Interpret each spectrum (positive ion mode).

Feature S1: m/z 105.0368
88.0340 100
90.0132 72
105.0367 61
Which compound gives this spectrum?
Ion C4H9OS+, likely [M+H]+ of C4H8OS; structure open. Confidence 0.92. Eluted at 1.9 min.
Chance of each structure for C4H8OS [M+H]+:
2-methylsulfinylprop-1-ene, C=C(C)S(C)=O, p=18%
3-Mercapto-2-butanone, CC(=O)C(C)S, p=10%
not listed, p=72%

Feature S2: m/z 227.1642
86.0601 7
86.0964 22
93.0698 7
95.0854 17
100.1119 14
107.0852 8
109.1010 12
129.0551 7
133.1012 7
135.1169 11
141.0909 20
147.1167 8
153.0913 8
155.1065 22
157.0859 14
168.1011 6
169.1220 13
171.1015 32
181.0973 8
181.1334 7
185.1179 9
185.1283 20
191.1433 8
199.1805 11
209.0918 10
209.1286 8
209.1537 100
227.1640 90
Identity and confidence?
Precursor ion composition C13H23O3+; no structure assigned. Eluted at 2.4 min.
Annotated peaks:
93.0698: C7H9+
95.0854: C7H11+
107.0852: C8H11+
109.1010: C8H13+
129.0551: C6H9O3+
133.1012: C10H13+
135.1169: C10H15+
141.0909: C8H13O2+
147.1167: C11H15+
153.0913: C9H13O2+
155.1065: C9H15O2+
157.0859: C8H13O3+
169.1220: C10H17O2+
171.1015: C9H15O3+
185.1179: C10H17O3+
191.1433: C13H19O+
209.1537: C13H21O2+
227.1640: precursor

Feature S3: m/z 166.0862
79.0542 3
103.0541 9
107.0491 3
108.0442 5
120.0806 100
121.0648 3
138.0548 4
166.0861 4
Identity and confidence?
Neutral formula C9H11NO2 ([M+H]+); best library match Phenylalanine, SMILES NC(Cc1ccccc1)C(=O)O. Belongs to Carboxylic acids and derivatives. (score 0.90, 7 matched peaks). Eluted at 2.5 min.
Annotated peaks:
79.0542: C6H7+
103.0541: C8H7+
107.0491: C7H7O+
120.0806: C8H10N+
166.0861: precursor

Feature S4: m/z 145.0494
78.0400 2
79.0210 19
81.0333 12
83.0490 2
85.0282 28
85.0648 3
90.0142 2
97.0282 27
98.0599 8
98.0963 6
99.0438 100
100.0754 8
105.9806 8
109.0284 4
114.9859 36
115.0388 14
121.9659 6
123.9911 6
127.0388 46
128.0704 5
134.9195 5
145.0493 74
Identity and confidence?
Composition C6H9O4+; not identified further. Confidence 1.00. Eluted at 2.5 min.
Annotated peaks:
81.0333: C5H5O+
85.0282: C4H5O2+
97.0282: C5H5O2+
99.0438: C5H7O2+
115.0388: C5H7O3+
127.0388: C6H7O3+
145.0493: precursor

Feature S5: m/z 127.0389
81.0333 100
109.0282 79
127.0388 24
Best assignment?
Composition C6H7O3+; not identified further. Confidence 1.00. Eluted at 2.5 min.
Annotated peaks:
81.0333: C5H5O+
109.0282: C6H5O2+
127.0388: precursor

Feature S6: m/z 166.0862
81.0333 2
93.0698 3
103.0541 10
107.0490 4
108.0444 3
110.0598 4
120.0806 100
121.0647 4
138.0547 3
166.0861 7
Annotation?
Phenylalanine, C9H11NO2, [M+H]+, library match (level 2). SMILES NC(Cc1ccccc1)C(=O)O. Class: Carboxylic acids and derivatives. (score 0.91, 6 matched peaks). Eluted at 3.2 min.
Annotated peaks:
93.0698: C7H9+
103.0541: C8H7+
107.0490: C7H7O+
120.0806: C8H10N+
166.0861: precursor

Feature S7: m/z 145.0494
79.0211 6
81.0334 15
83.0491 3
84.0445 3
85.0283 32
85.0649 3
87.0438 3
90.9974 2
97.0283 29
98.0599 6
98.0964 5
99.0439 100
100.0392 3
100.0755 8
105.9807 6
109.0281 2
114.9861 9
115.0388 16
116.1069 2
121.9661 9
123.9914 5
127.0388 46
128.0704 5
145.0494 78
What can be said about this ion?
Composition C6H9O4+; not identified further. Confidence 1.00. Eluted at 3.2 min.
Annotated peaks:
81.0334: C5H5O+
85.0283: C4H5O2+
97.0283: C5H5O2+
99.0439: C5H7O2+
115.0388: C5H7O3+
127.0388: C6H7O3+
145.0494: precursor

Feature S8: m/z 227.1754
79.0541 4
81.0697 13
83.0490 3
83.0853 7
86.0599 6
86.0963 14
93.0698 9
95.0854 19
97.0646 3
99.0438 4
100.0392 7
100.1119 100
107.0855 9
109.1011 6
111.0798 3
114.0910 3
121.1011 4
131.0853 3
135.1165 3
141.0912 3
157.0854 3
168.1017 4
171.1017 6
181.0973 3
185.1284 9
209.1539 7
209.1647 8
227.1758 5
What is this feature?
Composition C12H23N2O2+; not identified further. Confidence 0.99. Eluted at 4.1 min.
Annotated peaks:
79.0541: C6H7+
81.0697: C6H9+
83.0853: C6H11+
86.0599: C4H8NO+
86.0963: C5H12N+
93.0698: C7H9+
95.0854: C7H11+
99.0438: C5H7O2+
100.0392: C4H6NO2+
100.1119: C6H14N+
107.0855: C8H11+
109.1011: C8H13+
168.1017: C9H14NO2+
185.1284: C9H17N2O2+
209.1647: C12H21N2O+
227.1758: precursor

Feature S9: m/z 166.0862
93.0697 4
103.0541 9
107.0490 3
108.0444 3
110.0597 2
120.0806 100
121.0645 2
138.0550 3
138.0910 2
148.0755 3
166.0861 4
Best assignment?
Ion C9H12NO2+, likely [M+H]+ of C9H11NO2; structure open. Confidence 0.98. Eluted at 4.2 min.
Chance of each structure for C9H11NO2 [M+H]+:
Phenylalanine, NC(Cc1ccccc1)C(=O)O, p=38%
not listed, p=62%
Annotated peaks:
103.0541: C8H7+
120.0806: C8H10N+
166.0861: precursor

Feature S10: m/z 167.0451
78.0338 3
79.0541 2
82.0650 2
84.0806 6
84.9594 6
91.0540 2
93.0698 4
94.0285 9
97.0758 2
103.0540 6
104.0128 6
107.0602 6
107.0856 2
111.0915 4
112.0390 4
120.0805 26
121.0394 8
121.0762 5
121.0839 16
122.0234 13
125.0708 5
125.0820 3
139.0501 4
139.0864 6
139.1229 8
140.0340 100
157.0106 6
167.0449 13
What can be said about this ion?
Ion C7H7N2O3+, likely [M+H]+ of C7H6N2O3; structure open. Class: Pyridines and derivatives. Confidence 0.96. Eluted at 4.2 min.
Chance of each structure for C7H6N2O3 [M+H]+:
6-carbamoylpyridine-2-carboxylic acid, NC(=O)c1cccc(C(=O)O)n1, p=14%
2-carbamoylpyridine-4-carboxylic acid, NC(=O)c1cc(C(=O)O)ccn1, p=5%
not listed, p=81%
Annotated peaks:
94.0285: C5H4NO+
112.0390: C5H6NO2+
121.0394: C6H5N2O+
122.0234: C6H4NO2+
140.0340: C6H6NO3+
167.0449: precursor

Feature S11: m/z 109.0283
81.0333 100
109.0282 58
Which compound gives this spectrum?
Composition C6H5O2+; not identified further. Confidence 1.00. Eluted at 4.3 min.
Chance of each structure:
1,2-Benzoquinone, O=C1C=CC=CC1=O as [M+H]+, p=30%
1,4-benzoquinone, O=C1C=CC(=O)C=C1 as [M+H]+, p=20%
5-Hydroxymethyl-2-furancarboxaldehyde, O=Cc1ccc(CO)o1 as [M+H-H2O]+, p=5%
Hydroxyquinol, Oc1ccc(O)c(O)c1 as [M+H-H2O]+, p=4%
not listed, p=41%
Annotated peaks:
81.0333: C5H5O+
109.0282: precursor

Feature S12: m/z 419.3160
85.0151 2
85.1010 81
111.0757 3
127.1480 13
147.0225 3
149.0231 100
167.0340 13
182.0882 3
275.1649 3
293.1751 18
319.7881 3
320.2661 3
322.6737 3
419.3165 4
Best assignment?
Composition C26H43O4+; not identified further. Class: Benzene and substituted derivatives. Confidence 0.99. Eluted at 4.5 min.
Annotated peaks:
85.1010: C6H13+
127.1480: C9H19+
149.0231: C8H5O3+
167.0340: C8H7O4+
293.1751: C17H25O4+
419.3165: precursor

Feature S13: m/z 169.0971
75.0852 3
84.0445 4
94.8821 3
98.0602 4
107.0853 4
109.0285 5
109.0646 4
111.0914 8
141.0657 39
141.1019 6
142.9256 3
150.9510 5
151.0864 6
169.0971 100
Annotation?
Composition C8H13N2O2+; not identified further. Confidence 0.96. Eluted at 4.6 min.
Annotated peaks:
84.0445: C4H6NO+
98.0602: C5H8NO+
109.0285: C6H5O2+
109.0646: C7H9O+
111.0914: C6H11N2+
141.0657: C6H9N2O2+
141.1019: C7H13N2O+
151.0864: C8H11N2O+
169.0971: precursor

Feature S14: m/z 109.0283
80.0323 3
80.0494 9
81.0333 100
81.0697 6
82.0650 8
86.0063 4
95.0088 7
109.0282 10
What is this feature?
Composition C6H5O2+; not identified further. Confidence 1.00. Eluted at 5.1 min.
Chance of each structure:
1,4-benzoquinone, O=C1C=CC(=O)C=C1 as [M+H]+, p=23%
1,2-Benzoquinone, O=C1C=CC=CC1=O as [M+H]+, p=15%
5-Hydroxymethyl-2-furancarboxaldehyde, O=Cc1ccc(CO)o1 as [M+H-H2O]+, p=14%
Pyrogallol, Oc1cccc(O)c1O as [M+H-H2O]+, p=4%
Hydroxyquinol, Oc1ccc(O)c(O)c1 as [M+H-H2O]+, p=3%
not listed, p=41%
Annotated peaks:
81.0333: C5H5O+
109.0282: precursor

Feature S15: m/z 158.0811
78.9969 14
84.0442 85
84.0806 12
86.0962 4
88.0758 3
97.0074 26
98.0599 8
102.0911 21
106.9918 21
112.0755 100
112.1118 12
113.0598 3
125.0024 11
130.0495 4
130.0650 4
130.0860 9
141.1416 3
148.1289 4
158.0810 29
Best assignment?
Composition C7H12NO3+; not identified further. Class: Carboxylic acids and derivatives. Confidence 1.00. Eluted at 5.1 min.
Chance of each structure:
2-(ethylamino)pentanedioic acid, CCNC(CCC(=O)O)C(=O)O as [M+H-H2O]+, p=10%
1-ethyl-5-oxopyrrolidine-2-carboxylic acid, CCN1C(=O)CCC1C(=O)O as [M+H]+, p=6%
not listed, p=84%
Annotated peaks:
84.0442: C4H6NO+
84.0806: C5H10N+
98.0599: C5H8NO+
102.0911: C5H12NO+
112.0755: C6H10NO+
130.0860: C6H12NO2+
158.0810: precursor

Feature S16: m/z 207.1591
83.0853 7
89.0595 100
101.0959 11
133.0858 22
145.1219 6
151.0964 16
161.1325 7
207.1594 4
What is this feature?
C10H22O4, seen as [M+H]+; assigned to Triethylene glycol monobutyl ether, CCCCOCCOCCOCCO. Class: Organooxygen compounds. Confidence 0.98. Eluted at 6.1 min.
Chance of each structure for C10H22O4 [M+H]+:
Triethylene glycol monobutyl ether, CCCCOCCOCCOCCO, p=98%
not listed, p=2%
Annotated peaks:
83.0853: C6H11+
89.0595: C4H9O2+
101.0959: C6H13O+
133.0858: C6H13O3+
145.1219: C8H17O2+
151.0964: C6H15O4+
207.1594: precursor

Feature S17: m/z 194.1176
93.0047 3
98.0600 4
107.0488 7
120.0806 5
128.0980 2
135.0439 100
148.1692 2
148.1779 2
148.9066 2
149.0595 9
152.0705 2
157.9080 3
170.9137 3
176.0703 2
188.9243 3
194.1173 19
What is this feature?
Composition C11H16NO2+; not identified further. Confidence 0.99. Eluted at 6.1 min.
Annotated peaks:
98.0600: C5H8NO+
107.0488: C7H7O+
120.0806: C8H10N+
135.0439: C8H7O2+
149.0595: C9H9O2+
194.1173: precursor

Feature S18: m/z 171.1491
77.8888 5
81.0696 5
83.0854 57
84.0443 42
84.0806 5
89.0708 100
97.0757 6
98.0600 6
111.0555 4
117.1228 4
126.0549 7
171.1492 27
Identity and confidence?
Ion C9H19N2O+, likely [M+H]+ of C9H18N2O; structure open. Confidence 0.96. Eluted at 6.3 min.
Chance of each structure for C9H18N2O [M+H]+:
3-Cyclohexyl-1,1-dimethylurea, CN(C)C(=O)NC1CCCCC1, p=14%
1-Cyclohexyl-3-ethylurea, CCNC(=O)NC1CCCCC1, p=3%
not listed, p=83%
Annotated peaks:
81.0696: C6H9+
83.0854: C6H11+
84.0443: C4H6NO+
84.0806: C5H10N+
89.0708: C3H9N2O+
97.0757: C5H9N2+
98.0600: C5H8NO+
171.1492: precursor

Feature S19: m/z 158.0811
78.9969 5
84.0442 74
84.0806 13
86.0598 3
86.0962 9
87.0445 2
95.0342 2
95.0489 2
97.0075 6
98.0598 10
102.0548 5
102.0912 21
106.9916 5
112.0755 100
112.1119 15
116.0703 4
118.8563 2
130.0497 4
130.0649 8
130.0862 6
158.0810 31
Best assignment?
Composition C7H12NO3+; not identified further. Class: Carboxylic acids and derivatives. Confidence 1.00. Eluted at 6.6 min.
Chance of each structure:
2-(ethylamino)pentanedioic acid, CCNC(CCC(=O)O)C(=O)O as [M+H-H2O]+, p=10%
1-ethyl-5-oxopyrrolidine-2-carboxylic acid, CCN1C(=O)CCC1C(=O)O as [M+H]+, p=6%
not listed, p=84%
Annotated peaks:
84.0442: C4H6NO+
84.0806: C5H10N+
86.0962: C5H12N+
98.0598: C5H8NO+
102.0548: C4H8NO2+
102.0912: C5H12NO+
112.0755: C6H10NO+
130.0497: C5H8NO3+
130.0862: C6H12NO2+
158.0810: precursor

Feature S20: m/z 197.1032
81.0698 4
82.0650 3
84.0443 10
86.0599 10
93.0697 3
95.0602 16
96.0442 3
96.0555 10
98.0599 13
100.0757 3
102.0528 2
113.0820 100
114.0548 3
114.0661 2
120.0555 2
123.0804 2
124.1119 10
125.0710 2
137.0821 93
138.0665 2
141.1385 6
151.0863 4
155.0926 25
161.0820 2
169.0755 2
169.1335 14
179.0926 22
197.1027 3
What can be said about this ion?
Ion C8H13N4O2+, likely [M+H]+ of C8H12N4O2; structure open. Confidence 0.88. Eluted at 6.7 min.
Annotated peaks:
81.0698: C6H9+
84.0443: C4H6NO+
86.0599: C4H8NO+
95.0602: C5H7N2+
96.0555: C4H6N3+
98.0599: C5H8NO+
113.0820: C4H9N4+
137.0821: C6H9N4+
155.0926: C6H11N4O+
179.0926: C8H11N4O+
197.1027: precursor

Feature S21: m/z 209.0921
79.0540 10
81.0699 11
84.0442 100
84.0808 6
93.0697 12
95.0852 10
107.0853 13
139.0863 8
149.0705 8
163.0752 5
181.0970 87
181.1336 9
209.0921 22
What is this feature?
Composition C10H13N2O3+; not identified further. Class: Carboxylic acids and derivatives. Confidence 0.97. Eluted at 6.8 min.
Chance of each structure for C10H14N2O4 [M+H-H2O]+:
Cyclo(Pro-Glu), O=C(O)CCC1NC(=O)C2CCCN2C1=O, p=39%
PyroGlu-Pro, O=C1CCC(C(=O)N2CCCC2C(=O)O)N1, p=5%
not listed, p=56%
Annotated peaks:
79.0540: C6H7+
81.0699: C6H9+
84.0442: C4H6NO+
84.0808: C5H10N+
93.0697: C7H9+
95.0852: C7H11+
107.0853: C8H11+
139.0863: C7H11N2O+
149.0705: C8H9N2O+
181.0970: C9H13N2O2+
209.0921: precursor

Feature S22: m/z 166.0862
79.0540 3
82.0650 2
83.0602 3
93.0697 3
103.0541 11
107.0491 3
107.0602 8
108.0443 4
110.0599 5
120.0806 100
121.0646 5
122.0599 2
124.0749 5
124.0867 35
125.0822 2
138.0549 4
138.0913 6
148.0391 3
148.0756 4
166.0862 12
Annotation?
Ion C9H12NO2+, likely [M+H]+ of C9H11NO2; structure open. Confidence 1.00. Eluted at 7.0 min.
Chance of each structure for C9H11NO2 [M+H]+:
Phenylalanine, NC(Cc1ccccc1)C(=O)O, p=45%
N-(1-hydroxy-2-phenylethyl)formamide, O=CNC(O)Cc1ccccc1, p=3%
not listed, p=52%
Annotated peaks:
103.0541: C8H7+
110.0599: C6H8NO+
120.0806: C8H10N+
121.0646: C8H9O+
124.0749: C7H10NO+
138.0549: C7H8NO2+
138.0913: C8H12NO+
148.0756: C9H10NO+
166.0862: precursor

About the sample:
Mass spectrometer: Orbitrap Fusion
Method: positive mode, Orbitrap Fusion
Material: globomycin standard
Run type: standard
Project: Globomycin standard mass spectrums positive and negative mode MS and MS/MS
Accession: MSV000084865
